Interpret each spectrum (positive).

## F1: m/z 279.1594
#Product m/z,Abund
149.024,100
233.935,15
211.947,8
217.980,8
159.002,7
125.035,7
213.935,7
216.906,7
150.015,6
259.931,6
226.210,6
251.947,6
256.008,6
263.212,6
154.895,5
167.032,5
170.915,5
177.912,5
Ion formula C16H23O4+; adduct and structure open. Class: Benzene and substituted derivatives. Confidence 0.96. RT 9.0 min.
Peak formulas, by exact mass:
  149.024 C8H5O3+
Candidates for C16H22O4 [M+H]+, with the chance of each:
  Octyl hydrogen phthalate, CCCCCCCCOC(=O)c1ccccc1C(=O)O (0.10)
  Diisobutyl phthalate, CC(C)COC(=O)c1ccccc1C(=O)OCC(C)C (0.08)
  2-Methyl butyl propyl phthalate, CCCOC(=O)c1ccccc1C(=O)OCC(C)CC (0.04)
  other (0.78)

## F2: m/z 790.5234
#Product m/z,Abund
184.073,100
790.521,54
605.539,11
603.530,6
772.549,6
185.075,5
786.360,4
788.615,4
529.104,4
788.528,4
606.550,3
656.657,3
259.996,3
Ion formula C41H77NO11P+; adduct and structure open. Class: Glycerophospholipids. Confidence 0.91. RT 10.3 min.
Peak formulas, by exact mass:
  184.073 C5H15NO4P+
  790.521 precursor
Candidates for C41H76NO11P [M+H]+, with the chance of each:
  CCCCCCCCCCCCCCCC(=O)OCC(COP(=O)([O-])OCC[N+](C)(C)C)OC(=O)CCCCCCCC(C=CC=O)OC1CCCCO1 (0.06)
  CCCCCCCCCCCCCCC(=O)OCC(COP(=O)([O-])OCC[N+](C)(C)C)OC(=O)CC=CCC1C(O)CC(O)C1C=CC(O)CCCCC (0.03)
  CCCCCCCCCCCCCCC(=O)OC(COC(=O)CC=CCC1C(O)CC(O)C1C=CC(O)CCCCC)COP(=O)([O-])OCC[N+](C)(C)C (0.03)
  other (0.88)

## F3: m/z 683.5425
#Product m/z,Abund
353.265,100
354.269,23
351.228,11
Ion formula C38H76NaO8+; adduct and structure open. Confidence 0.95. RT 10.3 min.

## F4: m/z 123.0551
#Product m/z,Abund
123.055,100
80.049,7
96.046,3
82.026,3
Ion formula C6H7N2O+; adduct and structure open. Confidence 1.00. RT 10.8 min.
Peak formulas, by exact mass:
  80.049 C5H6N+ (loss of HNCO)
  123.055 precursor

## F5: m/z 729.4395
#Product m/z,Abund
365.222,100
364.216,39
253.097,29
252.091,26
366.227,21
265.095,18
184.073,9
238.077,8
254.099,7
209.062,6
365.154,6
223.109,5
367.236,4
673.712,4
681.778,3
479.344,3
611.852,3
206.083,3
Ion formula C46H57N4O4+; adduct and structure open. Class: Anthracenes. Confidence 0.98. RT 11.1 min.
Peak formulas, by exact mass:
  223.109 C11H15N2O3+
  253.097 C15H13N2O2+
  265.095 C16H13N2O2+
  365.154 C26H21O2+
  365.222 C23H29N2O2+

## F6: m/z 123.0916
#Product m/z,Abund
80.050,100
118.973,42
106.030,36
Ion C7H11N2+, likely [M+H]+ of C7H10N2; structure open. Confidence 0.91. RT 11.4 min.
Peak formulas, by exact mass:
  80.050 C5H6N+ (loss of C2H5N)
Candidates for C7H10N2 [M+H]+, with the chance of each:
  N-methyl-N-(3-pyridylmethyl)amine, CNCc1cccnc1 (0.14)
  other (0.86)

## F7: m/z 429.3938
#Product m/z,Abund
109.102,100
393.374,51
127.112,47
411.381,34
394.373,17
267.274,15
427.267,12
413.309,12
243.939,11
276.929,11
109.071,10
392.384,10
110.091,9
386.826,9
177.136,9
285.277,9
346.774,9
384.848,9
Ion formula C26H53O4+; adduct and structure open. Confidence 0.97. RT 12.0 min.
Peak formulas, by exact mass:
  109.102 C8H13+
  127.112 C8H15O+
  285.277 C18H37O2+
  393.374 C26H49O2+ (loss of 2 H2O)
  411.381 C26H51O3+ (loss of H2O)

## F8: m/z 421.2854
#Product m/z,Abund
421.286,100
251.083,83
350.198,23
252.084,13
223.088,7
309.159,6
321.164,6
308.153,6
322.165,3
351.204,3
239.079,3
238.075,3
Ion C27H37N2O2+, likely [M+H]+ of C27H36N2O2; structure open. Class: Anthracenes. Confidence 0.99. RT 12.5 min.
Peak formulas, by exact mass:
  223.088 C14H11N2O+
  251.083 C15H11N2O2+
  309.159 C19H21N2O2+
  421.286 precursor
Candidates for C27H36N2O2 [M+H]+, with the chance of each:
  1-(2-ethylhexylamino)-4-(pentylamino)anthracene-9,10-dione, CCCCCNc1ccc(NCC(CC)CCCC)c2c1C(=O)c1ccccc1C2=O (0.10)
  CCCCCCCCNc1ccc(NCCCCC)c2c1C(=O)c1ccccc1C2=O (in silico) (0.09)
  CCCCC(CC)CNc1ccc(NCCC(C)C)c2c1C(=O)c1ccccc1C2=O (0.09)
  other (0.72)

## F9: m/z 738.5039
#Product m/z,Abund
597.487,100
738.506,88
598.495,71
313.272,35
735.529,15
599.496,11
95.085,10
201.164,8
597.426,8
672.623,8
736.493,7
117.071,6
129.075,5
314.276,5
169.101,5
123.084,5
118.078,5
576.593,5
phosphatidylethanolamine; PE 36:5; C41H72NO8P; [M+H]+. Sum composition; the individual chains are not resolved. RT 12.7 min.
Peak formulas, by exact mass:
  95.085 C7H11+
  117.071 C9H9+
  169.101 C13H13+
  201.164 C15H21+
  313.272 C19H37O3+
  597.426 C34H62O6P+
  597.487 C39H65O4+
  598.495 C35H69NO4P+
  738.506 precursor

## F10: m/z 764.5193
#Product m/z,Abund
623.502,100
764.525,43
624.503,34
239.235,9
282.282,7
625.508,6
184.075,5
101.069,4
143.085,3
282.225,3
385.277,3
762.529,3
Level 3: PE 38:6 | C43H74NO8P | [M+H]+. RT 13.0 min.
Peak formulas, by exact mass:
  239.235 C16H31O+
  623.502 C41H67O4+
  764.525 precursor

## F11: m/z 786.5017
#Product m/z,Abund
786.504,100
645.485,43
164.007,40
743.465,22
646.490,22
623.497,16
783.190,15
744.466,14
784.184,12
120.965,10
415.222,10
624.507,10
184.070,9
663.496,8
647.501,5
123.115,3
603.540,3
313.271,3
Ion formula C43H74NNaO8P+; adduct and structure open. Class: Glycerophospholipids. Confidence 0.98. RT 13.1 min.
Peak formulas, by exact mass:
  164.007 C2H8NNaO4P+
  313.271 C19H37O3+
  743.465 C41H69NaO8P+ (loss of C2H5N)
  786.504 precursor

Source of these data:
Acquired on: maXis
Run type: pooled QC
Dataset: CalTech murine model autism study
